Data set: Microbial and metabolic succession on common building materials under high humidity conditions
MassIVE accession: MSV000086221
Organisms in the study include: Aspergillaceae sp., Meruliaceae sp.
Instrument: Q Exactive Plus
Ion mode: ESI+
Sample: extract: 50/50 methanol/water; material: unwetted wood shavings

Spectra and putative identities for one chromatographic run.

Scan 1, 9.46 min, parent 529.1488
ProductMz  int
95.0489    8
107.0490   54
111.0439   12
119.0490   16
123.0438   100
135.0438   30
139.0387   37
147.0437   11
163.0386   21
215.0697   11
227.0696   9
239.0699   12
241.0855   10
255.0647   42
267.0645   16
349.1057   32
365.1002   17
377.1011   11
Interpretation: Ion C30H25O9+, likely [M+H]+ of C30H24O9; structure open.
Annotated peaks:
  m/z 95.0489 C6H7O+
  m/z 107.0490 C7H7O+
  m/z 111.0439 C6H7O2+
  m/z 119.0490 C8H7O+
  m/z 123.0438 C7H7O2+
  m/z 135.0438 C8H7O2+
  m/z 139.0387 C7H7O3+
  m/z 147.0437 C9H7O2+
  m/z 163.0386 C9H7O3+
  m/z 215.0697 C13H11O3+
  m/z 227.0696 C14H11O3+
  m/z 239.0699 C15H11O3+
  m/z 241.0855 C15H13O3+
  m/z 255.0647 C15H11O4+
  m/z 267.0645 C16H11O4+
  m/z 349.1057 C21H17O5+
  m/z 365.1002 C21H17O6+
  m/z 377.1011 C22H17O6+

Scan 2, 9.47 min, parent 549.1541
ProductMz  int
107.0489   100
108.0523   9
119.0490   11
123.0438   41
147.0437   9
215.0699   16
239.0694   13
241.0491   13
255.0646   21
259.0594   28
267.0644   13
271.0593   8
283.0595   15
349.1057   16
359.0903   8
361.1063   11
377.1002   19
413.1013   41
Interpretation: Ion C33H25O8+, likely [M+H]+ of C33H24O8; structure open.
Annotated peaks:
  m/z 107.0489 C7H7O+
  m/z 119.0490 C8H7O+
  m/z 123.0438 C7H7O2+
  m/z 147.0437 C9H7O2+
  m/z 215.0699 C13H11O3+
  m/z 239.0694 C15H11O3+
  m/z 241.0491 C14H9O4+
  m/z 255.0646 C15H11O4+
  m/z 259.0594 C14H11O5+
  m/z 267.0644 C16H11O4+
  m/z 271.0593 C15H11O5+
  m/z 283.0595 C16H11O5+
  m/z 349.1057 C21H17O5+
  m/z 359.0903 C22H15O5+
  m/z 361.1063 C22H17O5+
  m/z 377.1002 C22H17O6+
  m/z 413.1013 C25H17O6+

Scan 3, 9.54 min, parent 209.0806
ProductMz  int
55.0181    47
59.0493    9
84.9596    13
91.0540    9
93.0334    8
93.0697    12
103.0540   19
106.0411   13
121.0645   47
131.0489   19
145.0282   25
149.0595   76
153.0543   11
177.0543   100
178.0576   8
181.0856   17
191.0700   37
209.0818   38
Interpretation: Tentative: Sinapaldehyde (C11H12O4, [M+H]+), COc1cc(C=CC=O)cc(OC)c1O, or a close isomer.
Annotated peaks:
  m/z 55.0181 C3H3O+
  m/z 91.0540 C7H7+
  m/z 93.0697 C7H9+
  m/z 103.0540 C8H7+
  m/z 121.0645 C8H9O+
  m/z 131.0489 C9H7O+
  m/z 145.0282 C9H5O2+
  m/z 149.0595 C9H9O2+
  m/z 153.0543 C8H9O3+
  m/z 177.0543 C10H9O3+
  m/z 191.0700 C11H11O3+
  m/z 209.0818 C11H13O4+ precursor

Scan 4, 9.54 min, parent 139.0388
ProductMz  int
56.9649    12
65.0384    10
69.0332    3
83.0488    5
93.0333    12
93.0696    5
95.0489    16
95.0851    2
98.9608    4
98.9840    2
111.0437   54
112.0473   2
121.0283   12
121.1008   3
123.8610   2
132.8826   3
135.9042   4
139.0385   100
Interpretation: The ion is C7H7O3+. Possibly formed in the source.
Annotated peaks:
  m/z 65.0384 C5H5+
  m/z 69.0332 C4H5O+
  m/z 83.0488 C5H7O+
  m/z 93.0333 C6H5O+
  m/z 95.0489 C6H7O+
  m/z 111.0437 C6H7O2+
  m/z 121.0283 C7H5O2+
  m/z 139.0385 C7H7O3+ precursor

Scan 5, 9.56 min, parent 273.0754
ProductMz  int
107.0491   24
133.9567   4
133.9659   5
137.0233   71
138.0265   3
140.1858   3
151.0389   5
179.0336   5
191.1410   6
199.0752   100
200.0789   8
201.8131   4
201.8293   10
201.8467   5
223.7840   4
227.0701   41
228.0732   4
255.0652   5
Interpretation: Ion C15H13O5+, likely [M+H]+ of C15H12O5; structure open.
Ranked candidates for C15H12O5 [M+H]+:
  41% Garbanzol, O=C1c2ccc(O)cc2OC(c2ccc(O)cc2)C1O
  3% 2,7,4'-trihydroxyisoflavanone, O=C1c2ccc(O)cc2OC(O)C1c1ccc(O)cc1
  56% other
Annotated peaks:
  m/z 107.0491 C7H7O+
  m/z 137.0233 C7H5O3+
  m/z 151.0389 C8H7O3+
  m/z 179.0336 C9H7O4+
  m/z 199.0752 C13H11O2+
  m/z 227.0701 C14H11O3+
  m/z 255.0652 C15H11O4+

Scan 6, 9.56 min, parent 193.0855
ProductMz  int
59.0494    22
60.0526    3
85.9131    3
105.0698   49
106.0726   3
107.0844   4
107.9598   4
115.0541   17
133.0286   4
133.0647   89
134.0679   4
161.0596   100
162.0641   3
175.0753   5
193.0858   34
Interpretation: The ion is C11H13O3+.
Annotated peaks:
  m/z 59.0494 C3H7O+
  m/z 105.0698 C8H9+
  m/z 115.0541 C9H7+
  m/z 133.0286 C8H5O2+
  m/z 133.0647 C9H9O+
  m/z 161.0596 C10H9O2+
  m/z 175.0753 C11H11O2+
  m/z 193.0858 C11H13O3+ precursor

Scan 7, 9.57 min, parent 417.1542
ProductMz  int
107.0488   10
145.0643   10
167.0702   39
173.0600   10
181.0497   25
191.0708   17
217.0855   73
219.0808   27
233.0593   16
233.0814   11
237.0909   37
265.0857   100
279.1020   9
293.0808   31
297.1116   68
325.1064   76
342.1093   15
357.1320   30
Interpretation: Ion C22H25O8+, likely [M+H]+ of C22H24O8; structure open.
Annotated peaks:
  m/z 107.0488 C7H7O+
  m/z 145.0643 C10H9O+
  m/z 167.0702 C9H11O3+
  m/z 173.0600 C11H9O2+
  m/z 181.0497 C9H9O4+
  m/z 191.0708 C11H11O3+
  m/z 217.0855 C13H13O3+
  m/z 219.0808 C16H11O+
  m/z 233.0814 C13H13O4+
  m/z 237.0909 C16H13O2+
  m/z 265.0857 C17H13O3+
  m/z 279.1020 C18H15O3+
  m/z 297.1116 C18H17O4+
  m/z 325.1064 C19H17O5+
  m/z 342.1093 C19H18O6+•
  m/z 357.1320 C20H21O6+

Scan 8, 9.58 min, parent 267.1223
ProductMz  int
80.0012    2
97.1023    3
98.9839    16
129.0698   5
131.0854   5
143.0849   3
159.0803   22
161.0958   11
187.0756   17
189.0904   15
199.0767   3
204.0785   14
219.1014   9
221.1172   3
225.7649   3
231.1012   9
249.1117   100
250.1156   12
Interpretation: Ion C14H19O5+, likely [M+H]+ of C14H18O5; structure open.
Annotated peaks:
  m/z 129.0698 C10H9+
  m/z 131.0854 C10H11+
  m/z 159.0803 C11H11O+
  m/z 161.0958 C11H13O+
  m/z 187.0756 C12H11O2+
  m/z 189.0904 C12H13O2+
  m/z 204.0785 C12H12O3+•
  m/z 219.1014 C13H15O3+
  m/z 231.1012 C14H15O3+
  m/z 249.1117 C14H17O4+

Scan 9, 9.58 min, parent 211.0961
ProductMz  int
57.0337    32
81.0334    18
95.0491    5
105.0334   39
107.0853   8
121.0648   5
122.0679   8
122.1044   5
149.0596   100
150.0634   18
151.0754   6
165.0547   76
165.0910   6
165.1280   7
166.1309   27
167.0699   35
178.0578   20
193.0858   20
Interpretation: The ion is C11H15O4+.
Annotated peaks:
  m/z 57.0337 C3H5O+
  m/z 81.0334 C5H5O+
  m/z 95.0491 C6H7O+
  m/z 105.0334 C7H5O+
  m/z 107.0853 C8H11+
  m/z 121.0648 C8H9O+
  m/z 149.0596 C9H9O2+
  m/z 151.0754 C9H11O2+
  m/z 165.0547 C9H9O3+
  m/z 165.0910 C10H13O2+
  m/z 167.0699 C9H11O3+
  m/z 193.0858 C11H13O3+

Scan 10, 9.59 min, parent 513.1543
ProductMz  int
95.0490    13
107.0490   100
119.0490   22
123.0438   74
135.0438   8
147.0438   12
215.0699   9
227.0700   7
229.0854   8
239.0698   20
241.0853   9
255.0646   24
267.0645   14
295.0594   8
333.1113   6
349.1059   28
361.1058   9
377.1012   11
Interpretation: Ion C30H25O8+, likely [M+H]+ of C30H24O8; structure open.
Annotated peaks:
  m/z 95.0490 C6H7O+
  m/z 107.0490 C7H7O+
  m/z 119.0490 C8H7O+
  m/z 123.0438 C7H7O2+
  m/z 135.0438 C8H7O2+
  m/z 147.0438 C9H7O2+
  m/z 215.0699 C13H11O3+
  m/z 227.0700 C14H11O3+
  m/z 229.0854 C14H13O3+
  m/z 239.0698 C15H11O3+
  m/z 241.0853 C15H13O3+
  m/z 255.0646 C15H11O4+
  m/z 267.0645 C16H11O4+
  m/z 295.0594 C17H11O5+
  m/z 333.1113 C21H17O4+
  m/z 349.1059 C21H17O5+
  m/z 361.1058 C22H17O5+
  m/z 377.1012 C22H17O6+

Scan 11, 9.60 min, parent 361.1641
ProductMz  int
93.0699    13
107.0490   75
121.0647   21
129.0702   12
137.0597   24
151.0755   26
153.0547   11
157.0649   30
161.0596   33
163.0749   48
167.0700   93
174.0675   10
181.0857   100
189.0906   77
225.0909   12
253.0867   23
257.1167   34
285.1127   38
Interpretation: The ion is C20H25O6+.
Annotated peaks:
  m/z 93.0699 C7H9+
  m/z 107.0490 C7H7O+
  m/z 121.0647 C8H9O+
  m/z 129.0702 C10H9+
  m/z 137.0597 C8H9O2+
  m/z 151.0755 C9H11O2+
  m/z 153.0547 C8H9O3+
  m/z 157.0649 C11H9O+
  m/z 161.0596 C10H9O2+
  m/z 163.0749 C10H11O2+
  m/z 167.0700 C9H11O3+
  m/z 181.0857 C10H13O3+
  m/z 189.0906 C12H13O2+
  m/z 225.0909 C15H13O2+
  m/z 257.1167 C16H17O3+
  m/z 285.1127 C17H17O4+

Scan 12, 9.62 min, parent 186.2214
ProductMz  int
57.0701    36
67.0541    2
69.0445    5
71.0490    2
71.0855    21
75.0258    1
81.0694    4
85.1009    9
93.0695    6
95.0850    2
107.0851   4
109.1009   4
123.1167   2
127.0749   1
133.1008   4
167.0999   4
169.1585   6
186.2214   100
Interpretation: The ion is C12H28N+.
Annotated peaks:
  m/z 57.0701 C4H9+
  m/z 71.0855 C5H11+
  m/z 85.1009 C6H13+
  m/z 186.2214 C12H28N+ precursor

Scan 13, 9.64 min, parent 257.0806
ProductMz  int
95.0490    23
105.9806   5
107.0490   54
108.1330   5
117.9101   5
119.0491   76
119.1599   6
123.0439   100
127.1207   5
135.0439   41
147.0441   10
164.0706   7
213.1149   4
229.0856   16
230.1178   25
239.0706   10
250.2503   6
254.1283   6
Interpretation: Ion C15H13O4+, likely [M+H]+ of C15H12O4; structure open.
Annotated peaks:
  m/z 95.0490 C6H7O+
  m/z 107.0490 C7H7O+
  m/z 119.0491 C8H7O+
  m/z 123.0439 C7H7O2+
  m/z 135.0439 C8H7O2+
  m/z 147.0441 C9H7O2+
  m/z 229.0856 C14H13O3+
  m/z 239.0706 C15H11O3+

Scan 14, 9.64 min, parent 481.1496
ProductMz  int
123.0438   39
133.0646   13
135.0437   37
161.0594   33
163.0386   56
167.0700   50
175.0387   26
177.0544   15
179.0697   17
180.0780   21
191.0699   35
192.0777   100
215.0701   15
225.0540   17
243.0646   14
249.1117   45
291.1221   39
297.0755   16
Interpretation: Ion C26H25O9+, likely [M+H]+ of C26H24O9; structure open.
Annotated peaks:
  m/z 123.0438 C7H7O2+
  m/z 133.0646 C9H9O+
  m/z 135.0437 C8H7O2+
  m/z 161.0594 C10H9O2+
  m/z 163.0386 C9H7O3+
  m/z 167.0700 C9H11O3+
  m/z 175.0387 C10H7O3+
  m/z 177.0544 C10H9O3+
  m/z 179.0697 C10H11O3+
  m/z 180.0780 C10H12O3+•
  m/z 191.0699 C11H11O3+
  m/z 192.0777 C11H12O3+•
  m/z 215.0701 C13H11O3+
  m/z 225.0540 C14H9O3+
  m/z 243.0646 C14H11O4+
  m/z 249.1117 C14H17O4+
  m/z 291.1221 C16H19O5+
  m/z 297.0755 C17H13O5+

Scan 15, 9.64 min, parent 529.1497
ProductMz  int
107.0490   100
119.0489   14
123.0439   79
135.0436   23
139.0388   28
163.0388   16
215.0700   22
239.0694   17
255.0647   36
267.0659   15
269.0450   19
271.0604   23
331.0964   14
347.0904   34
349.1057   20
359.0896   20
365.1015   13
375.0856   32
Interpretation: Ion C30H25O9+, likely [M+H]+ of C30H24O9; structure open.
Annotated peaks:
  m/z 107.0490 C7H7O+
  m/z 119.0489 C8H7O+
  m/z 123.0439 C7H7O2+
  m/z 135.0436 C8H7O2+
  m/z 139.0388 C7H7O3+
  m/z 163.0388 C9H7O3+
  m/z 215.0700 C13H11O3+
  m/z 239.0694 C15H11O3+
  m/z 255.0647 C15H11O4+
  m/z 269.0450 C15H9O5+
  m/z 271.0604 C15H11O5+
  m/z 331.0964 C21H15O4+
  m/z 347.0904 C21H15O5+
  m/z 349.1057 C21H17O5+
  m/z 359.0896 C22H15O5+
  m/z 365.1015 C21H17O6+
  m/z 375.0856 C22H15O6+

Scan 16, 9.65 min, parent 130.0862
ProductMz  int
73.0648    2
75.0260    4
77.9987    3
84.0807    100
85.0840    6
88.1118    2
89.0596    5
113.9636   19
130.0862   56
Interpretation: Ion C6H12NO2+, likely [M+H]+ of C6H11NO2; structure open.
Annotated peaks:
  m/z 84.0807 C5H10N+
  m/z 89.0596 C4H9O2+
  m/z 130.0862 C6H12NO2+ precursor

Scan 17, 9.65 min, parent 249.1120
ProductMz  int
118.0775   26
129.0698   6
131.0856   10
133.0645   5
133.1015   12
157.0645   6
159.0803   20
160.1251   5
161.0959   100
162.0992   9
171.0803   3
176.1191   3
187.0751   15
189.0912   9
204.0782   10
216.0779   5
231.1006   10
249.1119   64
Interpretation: The ion is C14H17O4+.
Annotated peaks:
  m/z 118.0775 C9H10+•
  m/z 129.0698 C10H9+
  m/z 131.0856 C10H11+
  m/z 133.0645 C9H9O+
  m/z 133.1015 C10H13+
  m/z 157.0645 C11H9O+
  m/z 159.0803 C11H11O+
  m/z 161.0959 C11H13O+
  m/z 187.0751 C12H11O2+
  m/z 189.0912 C12H13O2+
  m/z 204.0782 C12H12O3+•
  m/z 231.1006 C14H15O3+
  m/z 249.1119 C14H17O4+ precursor

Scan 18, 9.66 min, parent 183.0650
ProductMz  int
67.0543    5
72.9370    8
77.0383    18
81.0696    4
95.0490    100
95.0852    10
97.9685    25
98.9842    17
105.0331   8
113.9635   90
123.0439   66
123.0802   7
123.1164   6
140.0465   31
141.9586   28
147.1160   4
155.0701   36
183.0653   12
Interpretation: The ion is C9H11O4+.
Annotated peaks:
  m/z 67.0543 C5H7+
  m/z 77.0383 C6H5+
  m/z 81.0696 C6H9+
  m/z 95.0490 C6H7O+
  m/z 95.0852 C7H11+
  m/z 105.0331 C7H5O+
  m/z 123.0439 C7H7O2+
  m/z 140.0465 C7H8O3+•
  m/z 155.0701 C8H11O3+
  m/z 183.0653 C9H11O4+ precursor

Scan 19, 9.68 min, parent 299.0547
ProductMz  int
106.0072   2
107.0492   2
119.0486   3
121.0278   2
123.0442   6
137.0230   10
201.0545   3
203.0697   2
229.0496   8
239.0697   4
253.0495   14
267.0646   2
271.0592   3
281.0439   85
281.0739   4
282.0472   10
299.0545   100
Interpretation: Ion C16H11O6+, likely [M+H]+ of C16H10O6; structure open.
Ranked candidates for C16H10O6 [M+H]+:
  10% O=c1c2c(oc3cc(O)ccc13)C(O)Oc1cc(O)ccc1-2 (in silico)
  3% 6,9,11-trihydroxy-6H-chromeno[3,4-b]chromen-12-one, O=c1c2c(oc3cc(O)cc(O)c13)C(O)Oc1ccccc1-2
  87% other
Annotated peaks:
  m/z 137.0230 C7H5O3+
  m/z 229.0496 C13H9O4+
  m/z 253.0495 C15H9O4+
  m/z 281.0439 C16H9O5+
  m/z 299.0545 C16H11O6+ precursor

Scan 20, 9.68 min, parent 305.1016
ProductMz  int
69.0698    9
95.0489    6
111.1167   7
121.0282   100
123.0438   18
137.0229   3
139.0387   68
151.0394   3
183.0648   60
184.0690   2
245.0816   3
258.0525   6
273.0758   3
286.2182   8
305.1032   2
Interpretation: The ion is C16H17O6+. Likely class: Stilbenes.
Annotated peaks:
  m/z 69.0698 C5H9+
  m/z 95.0489 C6H7O+
  m/z 121.0282 C7H5O2+
  m/z 123.0438 C7H7O2+
  m/z 139.0387 C7H7O3+
  m/z 183.0648 C9H11O4+
  m/z 305.1032 C16H17O6+ precursor

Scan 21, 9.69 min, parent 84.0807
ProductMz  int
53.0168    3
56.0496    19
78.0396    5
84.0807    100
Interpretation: Ion C5H10N+, likely [M+H]+ of C5H9N; structure open.
Ranked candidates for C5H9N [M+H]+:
  13% Pentanenitrile, CCCCC#N
  8% 2-Methylbutyronitrile, CCC(C)C#N
  3% 1-methyl-1-azaspiro[2.2]pentane, CN1CC12CC2
  76% other
Annotated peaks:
  m/z 56.0496 C3H6N+
  m/z 84.0807 C5H10N+ precursor

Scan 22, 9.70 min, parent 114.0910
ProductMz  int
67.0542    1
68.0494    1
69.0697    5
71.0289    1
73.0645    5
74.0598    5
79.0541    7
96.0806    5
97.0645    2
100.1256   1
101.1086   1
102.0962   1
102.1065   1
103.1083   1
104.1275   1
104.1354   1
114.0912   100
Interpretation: The ion is C6H12NO+.
Annotated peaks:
  m/z 67.0542 C5H7+
  m/z 68.0494 C4H6N+
  m/z 69.0697 C5H9+
  m/z 73.0645 C4H9O+
  m/z 74.0598 C3H8NO+
  m/z 79.0541 C6H7+
  m/z 96.0806 C6H10N+
  m/z 97.0645 C6H9O+
  m/z 114.0912 C6H12NO+ precursor

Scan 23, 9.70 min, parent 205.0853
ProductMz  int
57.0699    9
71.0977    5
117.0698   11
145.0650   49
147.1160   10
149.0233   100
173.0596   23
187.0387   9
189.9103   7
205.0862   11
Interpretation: The ion is C12H13O3+.
Annotated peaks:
  m/z 57.0699 C4H9+
  m/z 117.0698 C9H9+
  m/z 145.0650 C10H9O+
  m/z 149.0233 C8H5O3+
  m/z 173.0596 C11H9O2+
  m/z 205.0862 C12H13O3+ precursor

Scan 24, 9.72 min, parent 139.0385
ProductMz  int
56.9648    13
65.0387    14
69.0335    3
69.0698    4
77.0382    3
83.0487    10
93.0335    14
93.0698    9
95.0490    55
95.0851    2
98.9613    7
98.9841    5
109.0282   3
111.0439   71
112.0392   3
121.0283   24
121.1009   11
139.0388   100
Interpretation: The ion is C7H7O3+. Possibly formed in the source.
Annotated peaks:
  m/z 65.0387 C5H5+
  m/z 69.0335 C4H5O+
  m/z 83.0487 C5H7O+
  m/z 93.0335 C6H5O+
  m/z 95.0490 C6H7O+
  m/z 111.0439 C6H7O2+
  m/z 121.0283 C7H5O2+
  m/z 139.0388 C7H7O3+ precursor

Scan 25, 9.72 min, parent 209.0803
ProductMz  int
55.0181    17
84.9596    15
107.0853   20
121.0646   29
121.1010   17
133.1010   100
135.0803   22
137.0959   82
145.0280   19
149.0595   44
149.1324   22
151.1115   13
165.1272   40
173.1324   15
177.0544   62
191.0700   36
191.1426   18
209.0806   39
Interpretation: The ion is C11H13O4+.
Annotated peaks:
  m/z 55.0181 C3H3O+
  m/z 107.0853 C8H11+
  m/z 121.0646 C8H9O+
  m/z 121.1010 C9H13+
  m/z 135.0803 C9H11O+
  m/z 137.0959 C9H13O+
  m/z 145.0280 C9H5O2+
  m/z 149.0595 C9H9O2+
  m/z 177.0544 C10H9O3+
  m/z 191.0700 C11H11O3+
  m/z 209.0806 C11H13O4+ precursor

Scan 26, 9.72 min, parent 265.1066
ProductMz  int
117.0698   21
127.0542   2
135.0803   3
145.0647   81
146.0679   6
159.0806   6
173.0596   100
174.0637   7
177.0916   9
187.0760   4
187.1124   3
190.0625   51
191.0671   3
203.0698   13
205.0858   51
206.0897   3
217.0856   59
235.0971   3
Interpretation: The ion is C14H17O5+.
Annotated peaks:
  m/z 117.0698 C9H9+
  m/z 145.0647 C10H9O+
  m/z 159.0806 C11H11O+
  m/z 173.0596 C11H9O2+
  m/z 177.0916 C11H13O2+
  m/z 190.0625 C11H10O3+•
  m/z 203.0698 C12H11O3+
  m/z 205.0858 C12H13O3+
  m/z 217.0856 C13H13O3+

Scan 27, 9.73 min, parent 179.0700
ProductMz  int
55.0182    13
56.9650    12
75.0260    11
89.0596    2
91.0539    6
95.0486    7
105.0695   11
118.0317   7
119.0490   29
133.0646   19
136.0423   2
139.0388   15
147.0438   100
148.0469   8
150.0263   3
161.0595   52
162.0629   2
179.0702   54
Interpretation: Tentative: Coniferyl aldehyde (C10H10O3, [M+H]+), c1c(C=CC=O)ccc(O)c1OC, or a close isomer.
Annotated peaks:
  m/z 55.0182 C3H3O+
  m/z 91.0539 C7H7+
  m/z 95.0486 C6H7O+
  m/z 105.0695 C8H9+
  m/z 119.0490 C8H7O+
  m/z 133.0646 C9H9O+
  m/z 147.0438 C9H7O2+
  m/z 161.0595 C10H9O2+
  m/z 179.0702 C10H11O3+ precursor

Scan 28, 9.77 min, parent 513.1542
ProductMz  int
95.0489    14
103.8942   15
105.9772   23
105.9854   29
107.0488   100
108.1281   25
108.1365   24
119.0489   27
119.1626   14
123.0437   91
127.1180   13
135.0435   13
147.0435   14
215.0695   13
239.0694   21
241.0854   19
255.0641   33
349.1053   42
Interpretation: Ion C30H25O8+, likely [M+H]+ of C30H24O8; structure open.
Annotated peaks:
  m/z 95.0489 C6H7O+
  m/z 107.0488 C7H7O+
  m/z 119.0489 C8H7O+
  m/z 123.0437 C7H7O2+
  m/z 135.0435 C8H7O2+
  m/z 147.0435 C9H7O2+
  m/z 215.0695 C13H11O3+
  m/z 239.0694 C15H11O3+
  m/z 241.0854 C15H13O3+
  m/z 255.0641 C15H11O4+
  m/z 349.1053 C21H17O5+

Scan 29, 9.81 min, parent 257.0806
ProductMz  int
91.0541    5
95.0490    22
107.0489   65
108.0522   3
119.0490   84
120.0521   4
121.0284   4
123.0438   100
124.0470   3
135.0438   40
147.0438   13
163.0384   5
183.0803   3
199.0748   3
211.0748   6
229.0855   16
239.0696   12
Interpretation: The ion is C15H13O4+. Possibly formed in the source.
Annotated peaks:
  m/z 91.0541 C7H7+
  m/z 95.0490 C6H7O+
  m/z 107.0489 C7H7O+
  m/z 119.0490 C8H7O+
  m/z 123.0438 C7H7O2+
  m/z 135.0438 C8H7O2+
  m/z 147.0438 C9H7O2+
  m/z 163.0384 C9H7O3+
  m/z 211.0748 C14H11O2+
  m/z 229.0855 C14H13O3+
  m/z 239.0696 C15H11O3+
